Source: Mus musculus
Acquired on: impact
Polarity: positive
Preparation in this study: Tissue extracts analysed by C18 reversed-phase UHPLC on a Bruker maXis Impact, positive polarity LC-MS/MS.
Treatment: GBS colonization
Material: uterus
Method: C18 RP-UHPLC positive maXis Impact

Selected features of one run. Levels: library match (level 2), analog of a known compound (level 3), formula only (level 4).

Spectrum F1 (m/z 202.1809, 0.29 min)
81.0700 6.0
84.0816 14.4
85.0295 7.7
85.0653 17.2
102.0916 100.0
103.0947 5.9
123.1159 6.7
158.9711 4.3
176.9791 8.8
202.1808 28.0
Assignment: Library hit: 4-Hydroxy-1-(2-hydroxyethyl)-2,2,6,6-tetramethylpiperidine; C11H23NO2; [M+H]+; C(O)CN1C(C)(C)CC(O)CC1(C)C.
Assigned peaks: 81.0700 C6H9+; 84.0816 C5H10N+ tetrahydropyridinium (piperidine type); 85.0653 C5H9O+; 102.0916 C5H12NO+; 202.1808 C11H24NO2+ precursor

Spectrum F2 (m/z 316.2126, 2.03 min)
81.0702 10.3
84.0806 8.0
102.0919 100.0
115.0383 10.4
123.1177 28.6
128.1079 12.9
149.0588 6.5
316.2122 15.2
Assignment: Likely formula C16H29NO5 ([M+H]+, ion C16H30NO5+). Likely class: Fatty Acyls. (p = 0.91).
Ranked candidates for C16H29NO5 [M+H]+: COC(=O)CCC(=O)OCCN1C(C)(C)CC(O)CC1(C)C 11%; CC1(C)CC(OC(=O)CCCC(=O)O)CC(C)(C)N1CCO (in silico) 3%; COC(=O)CCC(=O)OC1CC(C)(C)N(CCO)C(C)(C)C1 (in silico) 3%; not listed 83%
Assigned peaks: 81.0702 C6H9+; 84.0806 C5H10N+; 102.0919 C5H12NO+; 123.1177 C9H15+; 128.1079 C7H14NO+; 316.2122 C16H30NO5+ precursor

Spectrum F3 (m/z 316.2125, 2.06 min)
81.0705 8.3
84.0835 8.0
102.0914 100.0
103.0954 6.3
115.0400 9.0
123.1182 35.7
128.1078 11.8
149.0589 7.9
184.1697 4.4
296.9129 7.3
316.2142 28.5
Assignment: Likely formula C16H29NO5 ([M+H]+, ion C16H30NO5+). Likely class: Fatty Acyls. (p = 0.91).
Ranked candidates for C16H29NO5 [M+H]+: COC(=O)CCC(=O)OCCN1C(C)(C)CC(O)CC1(C)C 11%; CC1(C)CC(OC(=O)CCCC(=O)O)CC(C)(C)N1CCO (in silico) 3%; COC(=O)CCC(=O)OC1CC(C)(C)N(CCO)C(C)(C)C1 (in silico) 3%; not listed 83%
Assigned peaks: 81.0705 C6H9+; 102.0914 C5H12NO+; 115.0400 C5H7O3+; 123.1182 C9H15+; 128.1078 C7H14NO+; 184.1697 C11H22NO+; 316.2142 C16H30NO5+ precursor

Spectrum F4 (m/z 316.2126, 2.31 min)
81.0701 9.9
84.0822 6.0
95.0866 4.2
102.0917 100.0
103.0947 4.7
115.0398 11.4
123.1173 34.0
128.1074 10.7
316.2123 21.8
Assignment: Likely formula C16H29NO5 ([M+H]+, ion C16H30NO5+). Likely class: Fatty Acyls. (p = 0.91).
Ranked candidates for C16H29NO5 [M+H]+: COC(=O)CCC(=O)OCCN1C(C)(C)CC(O)CC1(C)C 11%; CC1(C)CC(OC(=O)CCCC(=O)O)CC(C)(C)N1CCO (in silico) 3%; COC(=O)CCC(=O)OC1CC(C)(C)N(CCO)C(C)(C)C1 (in silico) 3%; not listed 83%
Assigned peaks: 81.0701 C6H9+; 95.0866 C7H11+; 102.0917 C5H12NO+; 115.0398 C5H7O3+; 123.1173 C9H15+; 128.1074 C7H14NO+; 316.2123 C16H30NO5+ precursor

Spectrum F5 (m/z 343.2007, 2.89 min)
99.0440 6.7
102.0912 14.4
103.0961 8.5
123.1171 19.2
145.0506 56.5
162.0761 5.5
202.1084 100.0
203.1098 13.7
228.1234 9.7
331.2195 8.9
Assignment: Not annotated.

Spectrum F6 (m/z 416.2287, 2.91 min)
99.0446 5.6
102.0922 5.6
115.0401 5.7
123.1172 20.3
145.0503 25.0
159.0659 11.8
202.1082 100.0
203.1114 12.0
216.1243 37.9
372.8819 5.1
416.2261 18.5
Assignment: Likely formula C20H33NO8 ([M+H]+, ion C20H34NO8+). (p = 0.92).
Ranked candidates for C20H33NO8 [M+H]+: COC(=O)CCC(=O)OC1CC(C)(C)N(CCOC(=O)CCC(=O)O)C(C)(C)C1 (in silico) 21%; not listed 79%
Assigned peaks: 99.0446 C5H7O2+; 102.0922 C5H12NO+; 115.0401 C5H7O3+; 123.1172 C9H15+; 145.0503 C6H9O4+; 159.0659 C7H11O4+; 202.1082 C9H16NO4+; 216.1243 C10H18NO4+; 416.2261 C20H34NO8+ precursor

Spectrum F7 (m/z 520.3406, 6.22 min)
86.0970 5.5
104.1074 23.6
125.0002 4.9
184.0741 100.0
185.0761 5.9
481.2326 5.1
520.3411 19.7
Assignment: [M+H]+ of LPC 18:2, C26H50NO7P (rule-based lipid annotation).
Assigned peaks: 86.0970 C5H12N+; 104.1074 C5H14NO+; 125.0002 C2H6O4P+; 184.0741 C5H15NO4P+; 520.3411 C26H51NO7P+ precursor

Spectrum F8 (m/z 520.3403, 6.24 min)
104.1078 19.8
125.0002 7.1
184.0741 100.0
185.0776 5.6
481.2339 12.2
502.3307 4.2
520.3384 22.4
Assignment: lysophosphatidylcholine; LPC 18:2; C26H50NO7P; [M+H]+.
Assigned peaks: 104.1078 C5H14NO+; 125.0002 C2H6O4P+; 184.0741 C5H15NO4P+; 502.3307 C26H49NO6P+ loss of H2O; 520.3384 C26H51NO7P+ precursor

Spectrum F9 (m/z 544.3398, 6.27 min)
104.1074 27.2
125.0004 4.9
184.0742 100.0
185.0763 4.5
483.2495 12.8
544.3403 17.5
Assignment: LPC 20:4, C28H50NO7P, [M+H]+; lysophosphatidylcholine by its class-specific fragments.
Assigned peaks: 104.1074 C5H14NO+; 125.0004 C2H6O4P+; 184.0742 C5H15NO4P+; 544.3403 C28H51NO7P+ precursor

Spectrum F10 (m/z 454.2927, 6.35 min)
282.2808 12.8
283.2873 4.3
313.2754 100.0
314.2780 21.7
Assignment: [M+H]+ of LPE 16:0, C21H44NO7P (rule-based lipid annotation).
Assigned peaks: 282.2808 C18H36NO+; 313.2754 C19H37O3+

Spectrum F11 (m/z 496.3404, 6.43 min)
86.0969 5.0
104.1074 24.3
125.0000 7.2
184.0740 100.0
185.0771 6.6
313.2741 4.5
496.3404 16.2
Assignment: LPC 16:0, C24H50NO7P, [M+H]+; lysophosphatidylcholine by its class-specific fragments.
Assigned peaks: 86.0969 C5H12N+; 104.1074 C5H14NO+; 125.0000 C2H6O4P+; 184.0740 C5H15NO4P+; 313.2741 C19H37O3+; 496.3404 C24H51NO7P+ precursor

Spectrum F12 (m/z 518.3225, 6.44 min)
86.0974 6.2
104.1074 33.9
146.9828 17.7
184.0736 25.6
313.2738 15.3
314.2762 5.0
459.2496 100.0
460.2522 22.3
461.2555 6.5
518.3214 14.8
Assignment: Tentative: LPC 16:0 (C24H50NO7P, [M+Na]+). The spectrum gives chain length, not branching or attachment site.
Assigned peaks: 86.0974 C5H12N+; 104.1074 C5H14NO+; 146.9828 C2H5NaO4P+; 313.2738 C19H37O3+; 459.2496 C21H41NaO7P+ loss of C3H9N; 518.3214 C24H50NNaO7P+ precursor

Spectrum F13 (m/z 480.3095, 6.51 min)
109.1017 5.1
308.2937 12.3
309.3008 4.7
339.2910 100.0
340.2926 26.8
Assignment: lysophosphatidylethanolamine; LPE 18:1; C23H46NO7P; [M+H]+.
Assigned peaks: 109.1017 C8H13+; 339.2910 C21H39O3+

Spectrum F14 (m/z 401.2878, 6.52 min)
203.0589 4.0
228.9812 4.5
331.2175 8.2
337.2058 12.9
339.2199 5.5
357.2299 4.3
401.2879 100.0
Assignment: Not annotated.

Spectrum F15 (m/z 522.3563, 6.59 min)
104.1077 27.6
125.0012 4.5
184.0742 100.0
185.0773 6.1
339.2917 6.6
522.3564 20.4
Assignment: [M+H]+ of LPC 18:1, C26H52NO7P (rule-based lipid annotation). The chain is known only by its carbons and double bonds.
Assigned peaks: 104.1077 C5H14NO+; 125.0012 C2H6O4P+; 184.0742 C5H15NO4P+; 339.2917 C21H39O3+; 522.3564 C26H53NO7P+ precursor

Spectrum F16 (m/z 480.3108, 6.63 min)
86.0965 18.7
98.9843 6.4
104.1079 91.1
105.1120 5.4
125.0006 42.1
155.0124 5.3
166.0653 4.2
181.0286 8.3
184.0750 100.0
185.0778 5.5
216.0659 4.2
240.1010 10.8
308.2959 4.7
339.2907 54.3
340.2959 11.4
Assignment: Ion formula C23H47NO7P+; adduct and structure open. Likely class: Glycerophospholipids. (p = 1.00).
Assigned peaks: 86.0965 C5H12N+; 98.9843 H4O4P+; 104.1079 C5H14NO+; 125.0006 C2H6O4P+; 166.0653 C12H8N+; 184.0750 C5H15NO4P+; 240.1010 C8H19NO5P+; 308.2959 C20H38NO+; 339.2907 C21H39O3+

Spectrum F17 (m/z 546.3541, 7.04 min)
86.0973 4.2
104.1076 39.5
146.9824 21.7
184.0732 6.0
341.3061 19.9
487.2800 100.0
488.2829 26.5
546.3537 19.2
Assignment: LPC 18:0, C26H54NO7P, [M+Na]+ (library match).
Assigned peaks: 86.0973 C5H12N+; 104.1076 C5H14NO+; 146.9824 C2H5NaO4P+; 341.3061 C21H41O3+; 487.2800 C23H45NaO7P+ loss of C3H9N

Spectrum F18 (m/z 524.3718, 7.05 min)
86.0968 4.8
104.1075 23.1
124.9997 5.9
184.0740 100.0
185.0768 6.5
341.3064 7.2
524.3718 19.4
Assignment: [M+H]+ of LPC 18:0, C26H54NO7P (rule-based lipid annotation).
Assigned peaks: 86.0968 C5H12N+; 104.1075 C5H14NO+; 124.9997 C2H6O4P+; 184.0740 C5H15NO4P+; 341.3064 C21H41O3+; 524.3718 C26H55NO7P+ precursor

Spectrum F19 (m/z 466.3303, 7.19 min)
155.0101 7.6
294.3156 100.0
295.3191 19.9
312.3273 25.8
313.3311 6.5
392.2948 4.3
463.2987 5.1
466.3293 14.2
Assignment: Likely formula C23H48NO6P ([M+H]+, ion C23H49NO6P+). Likely class: Glycerophospholipids. (p = 0.98).
Ranked candidates for C23H48NO6P [M+H]+: CCCCCCCCC=CCCCCCCCCNCCOP(=O)(O)OCC(O)CO (in silico) 9%; not listed 91%
Assigned peaks: 155.0101 C3H8O5P+; 294.3156 C20H40N+; 312.3273 C20H42NO+; 392.2948 C20H43NO4P+ loss of C3H6O2; 466.3293 C23H49NO6P+ precursor

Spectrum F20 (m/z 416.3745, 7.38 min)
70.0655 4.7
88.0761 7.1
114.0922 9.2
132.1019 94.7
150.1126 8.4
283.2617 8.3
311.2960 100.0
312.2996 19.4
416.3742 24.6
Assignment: Ion formula C24H50NO4+; adduct and structure open. Likely class: Fatty Acyls. (p = 1.00).
Assigned peaks: 70.0655 C4H8N+; 88.0761 C4H10NO+; 114.0922 C6H12NO+; 132.1019 C6H14NO2+; 150.1126 C6H16NO3+; 311.2960 C20H39O2+; 416.3742 C24H50NO4+ precursor

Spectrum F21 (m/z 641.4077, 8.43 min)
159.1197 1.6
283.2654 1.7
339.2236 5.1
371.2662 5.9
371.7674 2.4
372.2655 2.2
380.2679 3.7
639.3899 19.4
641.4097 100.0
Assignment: Unknown.

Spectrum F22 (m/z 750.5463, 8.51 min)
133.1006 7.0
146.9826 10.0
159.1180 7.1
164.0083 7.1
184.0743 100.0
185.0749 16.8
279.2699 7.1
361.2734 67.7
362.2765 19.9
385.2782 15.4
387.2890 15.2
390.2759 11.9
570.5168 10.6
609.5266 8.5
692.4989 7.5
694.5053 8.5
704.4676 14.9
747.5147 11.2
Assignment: Ion formula C43H77NO7P+; adduct and structure open. Likely class: Glycerophospholipids. (p = 0.99).
Assigned peaks: 159.1180 C12H15+; 184.0743 C5H15NO4P+; 279.2699 C19H35O+; 361.2734 C23H37O3+; 385.2782 C28H35N+•; 387.2890 C25H39O3+; 609.5266 C41H69O3+

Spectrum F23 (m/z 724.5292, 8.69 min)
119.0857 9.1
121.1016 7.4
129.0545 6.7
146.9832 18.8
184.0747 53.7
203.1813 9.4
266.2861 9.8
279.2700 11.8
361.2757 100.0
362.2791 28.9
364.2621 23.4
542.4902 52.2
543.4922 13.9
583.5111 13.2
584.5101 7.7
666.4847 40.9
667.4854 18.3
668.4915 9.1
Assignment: Ion formula C41H75NO7P+; adduct and structure open. Likely class: Glycerophospholipids. (p = 0.99).
Assigned peaks: 119.0857 C9H11+; 121.1016 C9H13+; 129.0545 C6H9O3+; 184.0747 C5H15NO4P+; 266.2861 C18H36N+; 279.2700 C19H35O+; 361.2757 C23H37O3+; 364.2621 C18H39NO4P+; 583.5111 C39H67O3+

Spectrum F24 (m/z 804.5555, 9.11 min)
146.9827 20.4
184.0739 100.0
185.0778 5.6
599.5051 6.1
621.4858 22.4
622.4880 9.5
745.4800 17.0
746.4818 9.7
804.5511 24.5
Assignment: [M+H]+ of PC 38:7, C46H78NO8P. (p = 0.94).
Assigned peaks: 184.0739 C5H15NO4P+; 599.5051 C39H67O4+; 621.4858 C34H70O7P+; 745.4800 C43H70O8P+ loss of C3H9N; 746.4818 C42H69NO8P+ loss of C4H10; 804.5511 C46H79NO8P+ precursor

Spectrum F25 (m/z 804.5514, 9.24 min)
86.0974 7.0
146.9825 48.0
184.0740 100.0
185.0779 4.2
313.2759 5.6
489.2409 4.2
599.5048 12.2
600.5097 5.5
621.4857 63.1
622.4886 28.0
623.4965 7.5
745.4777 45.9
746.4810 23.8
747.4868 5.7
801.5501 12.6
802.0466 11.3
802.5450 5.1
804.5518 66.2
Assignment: Ion formula C44H80NNaO8P+; adduct and structure open. Likely class: Glycerophospholipids. (p = 0.98).
Assigned peaks: 86.0974 C5H12N+; 146.9825 C2H5NaO4P+; 313.2759 C19H37O3+; 489.2409 C25H39NaO6P+; 745.4777 C41H71NaO8P+ loss of C3H9N; 804.5518 C44H80NNaO8P+ precursor

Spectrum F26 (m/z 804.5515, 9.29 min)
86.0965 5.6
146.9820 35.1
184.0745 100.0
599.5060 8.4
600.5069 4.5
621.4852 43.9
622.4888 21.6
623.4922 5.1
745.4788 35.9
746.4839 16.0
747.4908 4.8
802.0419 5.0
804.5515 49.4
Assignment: Ion formula C44H80NNaO8P+; adduct and structure open. Likely class: Glycerophospholipids. (p = 0.98).
Assigned peaks: 86.0965 C5H12N+; 146.9820 C2H5NaO4P+; 745.4788 C41H71NaO8P+ loss of C3H9N

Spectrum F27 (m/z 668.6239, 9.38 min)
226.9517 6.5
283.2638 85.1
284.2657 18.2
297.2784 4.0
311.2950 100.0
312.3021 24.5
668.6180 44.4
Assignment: Best ion formula, uncertain: C41H82NO5+.
Assigned peaks: 283.2638 C18H35O2+; 311.2950 C20H39O2+; 668.6180 C41H82NO5+ precursor

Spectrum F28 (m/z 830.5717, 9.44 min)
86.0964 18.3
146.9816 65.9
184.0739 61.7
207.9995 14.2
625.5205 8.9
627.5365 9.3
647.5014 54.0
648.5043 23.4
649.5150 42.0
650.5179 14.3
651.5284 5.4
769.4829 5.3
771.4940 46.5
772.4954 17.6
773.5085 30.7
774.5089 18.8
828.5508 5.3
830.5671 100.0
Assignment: Ion formula C46H82NNaO8P+; adduct and structure open. (p = 0.94).
Assigned peaks: 86.0964 C5H12N+; 146.9816 C2H5NaO4P+; 207.9995 C3H8NNaO6P+; 771.4940 C43H73NaO8P+ loss of C3H9N; 773.5085 C43H75NaO8P+ loss of C3H7N; 774.5089 C42H74NNaO8P+ loss of C4H8; 830.5671 C46H82NNaO8P+ precursor

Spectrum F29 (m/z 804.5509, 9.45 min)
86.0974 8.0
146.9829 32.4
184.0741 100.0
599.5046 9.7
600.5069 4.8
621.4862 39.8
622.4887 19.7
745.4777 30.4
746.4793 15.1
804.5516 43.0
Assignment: Ion formula C44H80NNaO8P+; adduct and structure open. Likely class: Glycerophospholipids. (p = 0.98).
Assigned peaks: 86.0974 C5H12N+; 146.9829 C2H5NaO4P+; 745.4777 C41H71NaO8P+ loss of C3H9N; 804.5516 C44H80NNaO8P+ precursor
